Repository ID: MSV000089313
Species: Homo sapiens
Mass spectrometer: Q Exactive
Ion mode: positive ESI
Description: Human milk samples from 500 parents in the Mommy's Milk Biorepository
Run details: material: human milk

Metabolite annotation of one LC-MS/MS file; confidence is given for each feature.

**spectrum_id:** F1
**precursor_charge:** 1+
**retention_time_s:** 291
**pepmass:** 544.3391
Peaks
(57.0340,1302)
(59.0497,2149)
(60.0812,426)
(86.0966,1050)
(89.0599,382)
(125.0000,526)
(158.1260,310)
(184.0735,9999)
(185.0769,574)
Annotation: Level 3: LPC 20:4 | C28H50NO7P | [M+H]+. The chain is known only by its carbons and double bonds.
Annotated peaks: 57.0340 C3H5O+ | 59.0497 C3H7O+ | 60.0812 C3H10N+ | 86.0966 C5H12N+ | 125.0000 C2H6O4P+ | 184.0735 C5H15NO4P+

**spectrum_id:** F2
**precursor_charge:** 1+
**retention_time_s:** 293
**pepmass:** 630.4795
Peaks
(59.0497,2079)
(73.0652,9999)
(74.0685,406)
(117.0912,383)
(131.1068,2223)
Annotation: Likely formula C31H64O11 ([M+NH4]+, ion C31H68NO11+). Likely class: Organooxygen compounds.
Chance of each structure for C31H64O11 [M+NH4]+: COC(C)COC(C)COC(C)COC(C)COC(C)COC(C)COC(C)COC(C)COC(C)COC(C)CO 9% | COCC(C)OCC(C)OCC(C)OCC(C)OCC(C)OCC(C)OCC(C)OCC(C)OCC(C)OCC(C)O (in silico) 4% | not listed 87%
Annotated peaks: 59.0497 C3H7O+ | 73.0652 C4H9O+ | 131.1068 C7H15O2+

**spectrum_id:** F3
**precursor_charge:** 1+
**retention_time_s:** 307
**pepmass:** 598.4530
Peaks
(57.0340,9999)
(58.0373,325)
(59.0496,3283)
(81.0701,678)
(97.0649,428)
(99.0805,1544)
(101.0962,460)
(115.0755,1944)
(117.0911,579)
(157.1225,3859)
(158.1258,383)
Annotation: Likely formula C30H60O10 ([M+NH4]+, ion C30H64NO10+). Likely class: Organooxygen compounds.
Chance of each structure for C30H60O10 [M+NH4]+: C=CCOCC(C)OCC(C)OCC(C)OCC(C)OCC(C)OCC(C)OCC(C)OCC(C)OCC(C)O (in silico) 18% | C=CCOC(C)COC(C)COC(C)COC(C)COC(C)COC(C)COC(C)COC(C)COC(C)CO (in silico) 5% | not listed 77%
Annotated peaks: 57.0340 C3H5O+ | 59.0496 C3H7O+ | 81.0701 C6H9+ | 97.0649 C6H9O+ | 99.0805 C6H11O+ | 101.0962 C6H13O+ | 115.0755 C6H11O2+ | 117.0911 C6H13O2+ | 157.1225 C9H17O2+

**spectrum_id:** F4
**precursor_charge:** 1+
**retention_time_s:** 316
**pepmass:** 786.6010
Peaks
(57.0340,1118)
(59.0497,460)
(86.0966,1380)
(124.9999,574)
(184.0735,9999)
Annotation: Lipid: PC 36:2 (C44H84NO8P, [M+H]+). Only the total of carbons and double bonds is known.
Annotated peaks: 57.0340 C3H5O+ | 59.0497 C3H7O+ | 86.0966 C5H12N+ | 124.9999 C2H6O4P+ | 184.0735 C5H15NO4P+

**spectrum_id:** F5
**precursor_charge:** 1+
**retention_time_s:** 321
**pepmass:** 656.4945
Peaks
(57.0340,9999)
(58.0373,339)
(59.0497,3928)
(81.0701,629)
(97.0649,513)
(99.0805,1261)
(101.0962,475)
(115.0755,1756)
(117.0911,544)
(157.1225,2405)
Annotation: Likely formula C33H66O11 ([M+NH4]+, ion C33H70NO11+). Likely class: Organooxygen compounds.
Chance of each structure for C33H66O11 [M+NH4]+: C=CCOCC(C)OCC(C)OCC(C)OCC(C)OCC(C)OCC(C)OCC(C)OCC(C)OCC(C)OCC(C)O (in silico) 10% | C=CCOC(C)COC(C)COC(C)COC(C)COC(C)COC(C)COC(C)COC(C)COC(C)COC(C)CO (in silico) 8% | CCC(C)(C)C(=O)OCC(C)OCC(C)OCC(C)OCC(C)OCC(C)OCC(C)OCC(C)OCC(C)OCC(C)O 3% | C=CCOCCCOCCCOCCCOCCCOCCCOCCCOCCCOCCCOCCCOCC(C)O 3% | not listed 76%
Annotated peaks: 57.0340 C3H5O+ | 59.0497 C3H7O+ | 81.0701 C6H9+ | 97.0649 C6H9O+ | 99.0805 C6H11O+ | 101.0962 C6H13O+ | 115.0755 C6H11O2+ | 117.0911 C6H13O2+ | 157.1225 C9H17O2+

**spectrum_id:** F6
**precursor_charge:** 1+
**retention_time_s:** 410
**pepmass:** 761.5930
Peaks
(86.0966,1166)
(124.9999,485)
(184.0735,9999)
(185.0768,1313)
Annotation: Unassigned.

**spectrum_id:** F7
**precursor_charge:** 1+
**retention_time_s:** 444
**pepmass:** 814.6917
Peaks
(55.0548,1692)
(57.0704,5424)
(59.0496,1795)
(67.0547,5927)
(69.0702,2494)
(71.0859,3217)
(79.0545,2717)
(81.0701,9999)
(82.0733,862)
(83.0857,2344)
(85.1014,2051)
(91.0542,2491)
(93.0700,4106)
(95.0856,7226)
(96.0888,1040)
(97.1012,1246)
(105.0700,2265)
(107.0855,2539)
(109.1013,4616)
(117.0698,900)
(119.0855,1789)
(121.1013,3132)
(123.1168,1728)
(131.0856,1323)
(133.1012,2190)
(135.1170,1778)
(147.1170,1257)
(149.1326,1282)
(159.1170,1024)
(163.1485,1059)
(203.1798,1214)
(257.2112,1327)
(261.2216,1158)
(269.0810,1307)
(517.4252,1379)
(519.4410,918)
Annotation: Likely formula C51H88O6 ([M+NH4]+, ion C51H92NO6+). Likely class: Glycerolipids.
Annotated peaks: 55.0548 C4H7+ | 57.0704 C4H9+ | 59.0496 C3H7O+ | 67.0547 C5H7+ | 69.0702 C5H9+ | 71.0859 C5H11+ | 79.0545 C6H7+ | 81.0701 C6H9+ | 83.0857 C6H11+ | 85.1014 C6H13+ | 91.0542 C7H7+ | 93.0700 C7H9+ | 95.0856 C7H11+ | 97.1012 C7H13+ | 105.0700 C8H9+ | 107.0855 C8H11+ | 109.1013 C8H13+ | 117.0698 C9H9+ | 119.0855 C9H11+ | 121.1013 C9H13+ | 123.1168 C9H15+ | 131.0856 C10H11+ | 133.1012 C10H13+ | 135.1170 C10H15+ | 147.1170 C11H15+ | 149.1326 C11H17+ | 159.1170 C12H15+ | 163.1485 C12H19+ | 203.1798 C15H23+ | 257.2112 C15H29O3+ | 261.2216 C18H29O+ | 269.0810 C16H13O4+ | 517.4252 C33H57O4+ | 519.4410 C33H59O4+

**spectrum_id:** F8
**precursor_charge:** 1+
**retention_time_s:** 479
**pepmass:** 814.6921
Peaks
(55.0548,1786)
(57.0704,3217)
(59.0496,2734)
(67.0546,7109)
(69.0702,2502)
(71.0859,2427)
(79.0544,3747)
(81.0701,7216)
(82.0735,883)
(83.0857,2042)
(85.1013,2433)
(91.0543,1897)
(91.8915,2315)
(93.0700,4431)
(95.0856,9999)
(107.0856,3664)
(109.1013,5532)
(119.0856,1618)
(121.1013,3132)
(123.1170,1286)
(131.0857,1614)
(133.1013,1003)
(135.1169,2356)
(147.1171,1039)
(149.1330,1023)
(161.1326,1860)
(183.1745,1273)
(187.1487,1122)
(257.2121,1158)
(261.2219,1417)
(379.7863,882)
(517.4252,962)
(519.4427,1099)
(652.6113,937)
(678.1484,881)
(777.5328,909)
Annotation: Likely formula C51H88O6 ([M+NH4]+, ion C51H92NO6+). Likely class: Glycerolipids.
Annotated peaks: 55.0548 C4H7+ | 57.0704 C4H9+ | 59.0496 C3H7O+ | 67.0546 C5H7+ | 69.0702 C5H9+ | 71.0859 C5H11+ | 79.0544 C6H7+ | 81.0701 C6H9+ | 83.0857 C6H11+ | 85.1013 C6H13+ | 91.0543 C7H7+ | 93.0700 C7H9+ | 95.0856 C7H11+ | 107.0856 C8H11+ | 109.1013 C8H13+ | 119.0856 C9H11+ | 121.1013 C9H13+ | 123.1170 C9H15+ | 131.0857 C10H11+ | 133.1013 C10H13+ | 135.1169 C10H15+ | 147.1171 C11H15+ | 149.1330 C11H17+ | 161.1326 C12H17+ | 183.1745 C12H23O+ | 187.1487 C14H19+ | 257.2121 C15H29O3+ | 261.2219 C18H29O+ | 517.4252 C33H57O4+ | 519.4427 C33H59O4+
